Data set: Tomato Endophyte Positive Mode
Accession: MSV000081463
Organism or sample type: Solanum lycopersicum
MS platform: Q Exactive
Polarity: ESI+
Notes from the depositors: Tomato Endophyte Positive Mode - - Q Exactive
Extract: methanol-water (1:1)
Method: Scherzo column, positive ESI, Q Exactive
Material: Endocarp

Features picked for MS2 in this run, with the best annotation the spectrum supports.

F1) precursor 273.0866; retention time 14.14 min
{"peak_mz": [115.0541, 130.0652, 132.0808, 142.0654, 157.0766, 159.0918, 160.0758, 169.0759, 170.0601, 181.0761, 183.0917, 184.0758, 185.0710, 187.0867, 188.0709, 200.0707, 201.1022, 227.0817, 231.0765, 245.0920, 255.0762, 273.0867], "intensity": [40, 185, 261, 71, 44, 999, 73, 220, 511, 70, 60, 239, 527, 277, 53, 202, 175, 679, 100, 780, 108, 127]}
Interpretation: The ion is C14H13N2O4+. Class: Carboxylic acids and derivatives. (p = 0.96).
Peaks: 273.0867 C14H13N2O4+ precursor | 255.0762 C14H11N2O3+ loss of H2O | 245.0920 C13H13N2O3+ loss of CO | 231.0765 C12H11N2O3+ loss of C2H2O | 227.0817 C13H11N2O2+ loss of CH2O2 | 201.1022 C12H13N2O+ loss of C2O3 | 200.0707 C12H10NO2+ loss of C2H3NO2 | 188.0709 C11H10NO2+ loss of C3H3NO2 | 187.0867 C11H11N2O+ loss of C3H2O3 | 185.0710 C11H9N2O+ loss of C3H4O3 | 184.0758 C12H10NO+ loss of C2H3NO3 | 183.0917 C12H11N2+ loss of C2H2O4 | 181.0761 C12H9N2+ loss of C2H4O4 | 170.0601 C11H8NO+ loss of C3H5NO3 | 169.0759 C11H9N2+ loss of C3H4O4 | 160.0758 C10H10NO+ loss of C4H3NO3 | 159.0918 C10H11N2+ loss of C4H2O4 | 157.0766 C10H9N2+ loss of C4H4O4 | 142.0654 C10H8N+ loss of C4H5NO4 | 132.0808 C9H10N+ loss of C5H3NO4 | 130.0652 C9H8N+ loss of C5H5NO4 | 115.0541 C9H7+ loss of C5H6N2O4

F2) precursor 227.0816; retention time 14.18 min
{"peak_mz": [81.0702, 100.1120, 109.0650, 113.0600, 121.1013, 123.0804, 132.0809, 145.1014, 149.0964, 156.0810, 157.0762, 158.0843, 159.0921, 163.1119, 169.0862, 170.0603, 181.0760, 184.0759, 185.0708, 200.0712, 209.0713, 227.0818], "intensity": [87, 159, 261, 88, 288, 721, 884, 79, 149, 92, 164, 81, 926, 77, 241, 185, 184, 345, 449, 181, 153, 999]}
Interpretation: Formula only (level 4): ion C13H11N2O2+; adduct uncertain. Possibly an in-source product of F1.
Peaks: 227.0818 C13H11N2O2+ precursor | 209.0713 C13H9N2O+ loss of H2O | 200.0712 C12H10NO2+ loss of HCN | 185.0708 C11H9N2O+ loss of C2H2O | 184.0759 C12H10NO+ loss of HNCO | 181.0760 C12H9N2+ loss of CH2O2 | 170.0603 C11H8NO+ loss of C2H3NO | 157.0762 C10H9N2+ loss of C3H2O2 | 156.0810 C11H10N+ loss of C2HNO2

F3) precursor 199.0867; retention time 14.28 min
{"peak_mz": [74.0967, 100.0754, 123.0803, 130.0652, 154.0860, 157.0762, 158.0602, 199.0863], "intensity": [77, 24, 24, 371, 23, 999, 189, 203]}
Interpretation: The ion is C12H11N2O+. (p = 0.99).
Candidates for C12H10N2O [M+H]+, with the chance of each: Pimprinine, Cc1ncc(-c2c[nH]c3ccccc23)o1: 0.34 | none of these: 0.66
Peaks: 199.0863 C12H11N2O+ precursor | 158.0602 C10H8NO+ loss of C2H3N | 157.0762 C10H9N2+ loss of C2H2O | 130.0652 C9H8N+ loss of C3H3NO

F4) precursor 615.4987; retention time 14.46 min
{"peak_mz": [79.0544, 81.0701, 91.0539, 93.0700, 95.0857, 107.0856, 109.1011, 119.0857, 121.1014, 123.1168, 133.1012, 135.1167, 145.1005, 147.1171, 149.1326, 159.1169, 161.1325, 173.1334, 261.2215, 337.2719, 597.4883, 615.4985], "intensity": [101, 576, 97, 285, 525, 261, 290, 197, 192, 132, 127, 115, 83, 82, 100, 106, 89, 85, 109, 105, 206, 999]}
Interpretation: The ion is C39H67O5+. Class: Glycerolipids. (p = 0.99).
Peaks: 615.4985 C39H67O5+ precursor | 597.4883 C39H65O4+ loss of H2O | 261.2215 C18H29O+ | 173.1334 C13H17+ | 161.1325 C12H17+ | 159.1169 C12H15+ | 149.1326 C11H17+ | 147.1171 C11H15+ | 145.1005 C11H13+ | 135.1167 C10H15+ | 133.1012 C10H13+ | 123.1168 C9H15+ | 121.1014 C9H13+ | 119.0857 C9H11+ | 109.1011 C8H13+ | 107.0856 C8H11+ | 95.0857 C7H11+ | 93.0700 C7H9+ | 91.0539 C7H7+ | 81.0701 C6H9+ | 79.0544 C6H7+

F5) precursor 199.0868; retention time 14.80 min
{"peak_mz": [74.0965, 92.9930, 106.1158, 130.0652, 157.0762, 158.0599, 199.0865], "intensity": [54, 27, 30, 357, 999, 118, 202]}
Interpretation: The ion is C12H11N2O+. (p = 0.99).
Candidates for C12H10N2O [M+H]+, with the chance of each: Pimprinine, Cc1ncc(-c2c[nH]c3ccccc23)o1: 0.34 | none of these: 0.66
Peaks: 199.0865 C12H11N2O+ precursor | 158.0599 C10H8NO+ loss of C2H3N | 157.0762 C10H9N2+ loss of C2H2O | 130.0652 C9H8N+ loss of C3H3NO

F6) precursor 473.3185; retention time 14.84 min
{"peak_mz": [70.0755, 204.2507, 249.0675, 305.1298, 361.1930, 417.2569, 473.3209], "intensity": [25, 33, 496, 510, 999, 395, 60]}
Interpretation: C29H46O3P+; most likely C29H45O3P as [M+H]+. No structure assigned. Class: Benzene and substituted derivatives. (p = 0.92).
Candidates for C29H45O3P [M+H]+, with the chance of each: CC(C)(C)c1ccc(OP(C)(=O)Oc2ccc(C(C)(C)C)cc2C(C)(C)C)c(C(C)(C)C)c1: 0.25 | bis(2,4-ditert-butylphenyl) methyl phosphite, COP(Oc1ccc(C(C)(C)C)cc1C(C)(C)C)Oc1ccc(C(C)(C)C)cc1C(C)(C)C: 0.14 | Cc1cc(C(C)(C)C)c(OP(O)Oc2ccc(C(C)(C)C)cc2C(C)(C)C)c(C(C)(C)C)c1: 0.11 | none of these: 0.50
Peaks: 473.3209 C29H46O3P+ precursor | 417.2569 C25H38O3P+ loss of C4H8 | 361.1930 C21H30O3P+ loss of C8H16 | 305.1298 C17H22O3P+ loss of C12H24 | 249.0675 C13H14O3P+

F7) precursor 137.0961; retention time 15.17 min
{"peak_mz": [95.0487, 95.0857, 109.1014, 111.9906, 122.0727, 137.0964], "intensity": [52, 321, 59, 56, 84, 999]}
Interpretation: The ion is C9H13O+. (p = 0.99).
Candidates for C9H12O [M+H]+, with the chance of each: 3,7-dimethylbicyclo[2.2.1]hept-5-en-2-one, CC1C(=O)C2C=CC1C2C: 0.08 | 5-methylidene-4-oxatricyclo[4.3.0.03,8]nonane, C=C1OC2CC3CC2CC13: 0.04 | 3-ethenylhepta-3,6-dien-2-one, C=CCC=C(C=C)C(C)=O: 0.04 | none of these: 0.84
Peaks: 137.0964 C9H13O+ precursor | 122.0727 C8H10O+• | 109.1014 C8H13+ loss of CO | 95.0857 C7H11+ loss of C2H2O | 95.0487 C6H7O+ loss of C3H6

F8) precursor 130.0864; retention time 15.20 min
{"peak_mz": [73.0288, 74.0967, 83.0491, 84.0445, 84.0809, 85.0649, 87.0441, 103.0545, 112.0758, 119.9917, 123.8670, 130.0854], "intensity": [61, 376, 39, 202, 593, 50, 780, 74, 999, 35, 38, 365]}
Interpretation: C6H12NO2+; most likely C6H11NO2 as [M+H]+. No structure assigned. (p = 0.92).
Peaks: 130.0854 C6H12NO2+ precursor | 112.0758 C6H10NO+ loss of H2O | 87.0441 C4H7O2+ loss of C2H5N | 85.0649 C5H9O+ loss of CH3NO | 84.0809 C5H10N+ loss of CH2O2 | 84.0445 C4H6NO+ loss of C2H6O | 74.0967 C4H12N+ loss of C2O2 | 73.0288 C3H5O2+ loss of C3H7N
